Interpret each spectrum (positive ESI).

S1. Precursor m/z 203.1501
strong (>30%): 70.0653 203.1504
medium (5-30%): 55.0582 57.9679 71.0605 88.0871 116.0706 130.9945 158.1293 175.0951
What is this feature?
Ion C8H19N4O2+, likely [M+H]+ of C8H18N4O2; structure open. Likely class: Carboxylic acids and derivatives. Observed at 8.9 min. Energy setting: 57.
Peak assignments: 70.0653 = C4H8N+; 71.0605 = C3H7N2+; 88.0871 = C3H10N3+; 116.0706 = C5H10NO2+; 158.1293 = C7H16N3O+; 203.1504 = precursor

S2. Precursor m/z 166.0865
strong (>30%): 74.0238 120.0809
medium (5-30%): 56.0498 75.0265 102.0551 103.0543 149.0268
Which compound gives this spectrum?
Composition C9H12NO2+; not identified further. Likely class: Carboxylic acids and derivatives. Observed at 8.5 min. Energy setting: 57.
Peak assignments: 56.0498 = C3H6N+; 74.0238 = C2H4NO2+; 102.0551 = C4H8NO2+; 103.0543 = C8H7+; 120.0809 = C8H10N+

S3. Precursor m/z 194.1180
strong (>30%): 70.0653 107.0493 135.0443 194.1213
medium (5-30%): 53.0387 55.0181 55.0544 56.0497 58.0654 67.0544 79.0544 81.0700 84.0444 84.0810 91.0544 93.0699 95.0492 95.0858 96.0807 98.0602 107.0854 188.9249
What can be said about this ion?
Composition C11H16NO2+; not identified further. Observed at 7.5 min. Energy setting: 57.
Peak assignments: 53.0387 = C4H5+; 55.0181 = C3H3O+; 55.0544 = C4H7+; 56.0497 = C3H6N+; 58.0654 = C3H8N+; 67.0544 = C5H7+; 70.0653 = C4H8N+; 79.0544 = C6H7+; 81.0700 = C6H9+; 84.0444 = C4H6NO+; 84.0810 = C5H10N+; 91.0544 = C7H7+; 93.0699 = C7H9+; 95.0492 = C6H7O+; 95.0858 = C7H11+; 96.0807 = C6H10N+; 98.0602 = C5H8NO+; 107.0493 = C7H7O+; 107.0854 = C8H11+; 135.0443 = C8H7O2+
Ranked candidates for C11H16NO2 [M]+: 0.11 C[N+](C)(C)CC(=O)c1ccc(O)cc1 (in silico); 0.06 C[N+](C)(C)CC(=O)c1cccc(O)c1 (in silico); 0.83 none of these

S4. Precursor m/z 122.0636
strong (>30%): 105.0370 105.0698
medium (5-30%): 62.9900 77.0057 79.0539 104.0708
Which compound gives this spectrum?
Composition C4H12NOS+; not identified further. Observed at 7.5 min. Energy setting: 57.
Peak assignments: 62.9900 = CH3OS+; 77.0057 = C2H5OS+; 105.0370 = C4H9OS+

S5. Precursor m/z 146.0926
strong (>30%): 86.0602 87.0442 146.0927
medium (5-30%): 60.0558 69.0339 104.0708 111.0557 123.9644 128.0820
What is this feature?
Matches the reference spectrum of 4-guanidinobutanoic acid. Formula C5H11N3O2, ion [M+H]+, structure NC(N)=NCCCC(=O)O. Compound class: Organic acids and derivatives / Carboxylic acids and derivatives. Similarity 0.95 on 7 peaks. Observed at 7.6 min. Energy setting: 57.
Peak assignments: 69.0339 = C4H5O+; 86.0602 = C4H8NO+; 87.0442 = C4H7O2+; 104.0708 = C4H10NO2+; 111.0557 = C5H7N2O+; 128.0820 = C5H10N3O+; 146.0927 = precursor

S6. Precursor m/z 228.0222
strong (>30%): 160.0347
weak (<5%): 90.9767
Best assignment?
Unknown. Observed at 7.7 min. Energy setting: 57.

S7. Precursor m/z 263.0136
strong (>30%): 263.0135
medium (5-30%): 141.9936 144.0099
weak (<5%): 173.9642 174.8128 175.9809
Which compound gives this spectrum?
C6H12N2O4S2, seen as [M+Na]+; assigned to Cystine, NC(CSSCC(N)C(=O)O)C(=O)O. Likely class: Carboxylic acids and derivatives. Observed at 9.9 min. Energy setting: 57.
Peak assignments: 141.9936 = C3H5NNaO2S+; 144.0099 = C3H7NNaO2S+; 175.9809 = C3H7NNaO2S2+; 263.0135 = precursor
Ranked candidates for C6H12N2O4S2 [M+Na]+: 0.90 Cystine, NC(CSSCC(N)C(=O)O)C(=O)O; 0.10 none of these

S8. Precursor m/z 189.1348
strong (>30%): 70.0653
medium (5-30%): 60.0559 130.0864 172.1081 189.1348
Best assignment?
Tentative: Arginine methyl ester (C7H16N4O2, [M+H]+), COC(=O)C(N)CCCNC(=N)N, or a close isomer. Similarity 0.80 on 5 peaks. Observed at 7.9 min. Energy setting: 57.
Peak assignments: 70.0653 = C4H8N+; 130.0864 = C6H12NO2+; 172.1081 = C7H14N3O2+; 189.1348 = precursor

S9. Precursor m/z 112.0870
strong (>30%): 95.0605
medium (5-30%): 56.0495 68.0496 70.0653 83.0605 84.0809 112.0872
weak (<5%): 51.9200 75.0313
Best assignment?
Composition C5H10N3+; not identified further. Observed at 8.2 min. Energy setting: 57.
Peak assignments: 56.0495 = C3H6N+; 68.0496 = C4H6N+; 70.0653 = C4H8N+; 83.0605 = C4H7N2+; 95.0605 = C5H7N2+; 112.0872 = precursor

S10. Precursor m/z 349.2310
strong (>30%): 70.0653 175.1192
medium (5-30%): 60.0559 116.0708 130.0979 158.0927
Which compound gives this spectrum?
Composition C12H29N8O4+; not identified further. Likely class: Carboxylic acids and derivatives. Observed at 9.4 min. Energy setting: 57.
Peak assignments: 70.0653 = C4H8N+; 116.0708 = C5H10NO2+; 130.0979 = C5H12N3O+; 158.0927 = C6H12N3O2+; 175.1192 = C6H15N4O2+

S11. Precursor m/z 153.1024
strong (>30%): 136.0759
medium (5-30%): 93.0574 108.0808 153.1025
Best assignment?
Composition C8H13N2O+; not identified further. Likely class: Pyridines and derivatives. Observed at 7.3 min. Energy setting: 57.
Peak assignments: 93.0574 = C6H7N+•; 108.0808 = C7H10N+; 136.0759 = C8H10NO+; 153.1025 = precursor

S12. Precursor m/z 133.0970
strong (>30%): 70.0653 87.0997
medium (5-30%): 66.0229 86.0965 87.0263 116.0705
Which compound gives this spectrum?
Composition C5H13N2O2+; not identified further. Likely class: Carboxylic acids and derivatives. Observed at 9.4 min. Energy setting: 57.
Peak assignments: 70.0653 = C4H8N+; 116.0705 = C5H10NO2+
Ranked candidates: 0.30 Proline, O=C(O)C1CCCN1 as [M+NH4]+; 0.25 Ornithine, NCCCC(N)C(=O)O as [M+H]+; 0.07 2-(1-aminoethylamino)propanoic acid, CC(N)NC(C)C(=O)O as [M+H]+; 0.03 2-(2-aminoethylamino)propanoic acid, CC(NCCN)C(=O)O as [M+H]+; 0.35 none of these

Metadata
Study organism: Eggerthella lenta
Acquired on: Thermo Q Exactive HF hybrid Orbitrap
Sample: sample: R_c_TP4i_2; time: 56; time point: TP4; arg group: R; strain: c; material: Bacterial culture supernatant
Title: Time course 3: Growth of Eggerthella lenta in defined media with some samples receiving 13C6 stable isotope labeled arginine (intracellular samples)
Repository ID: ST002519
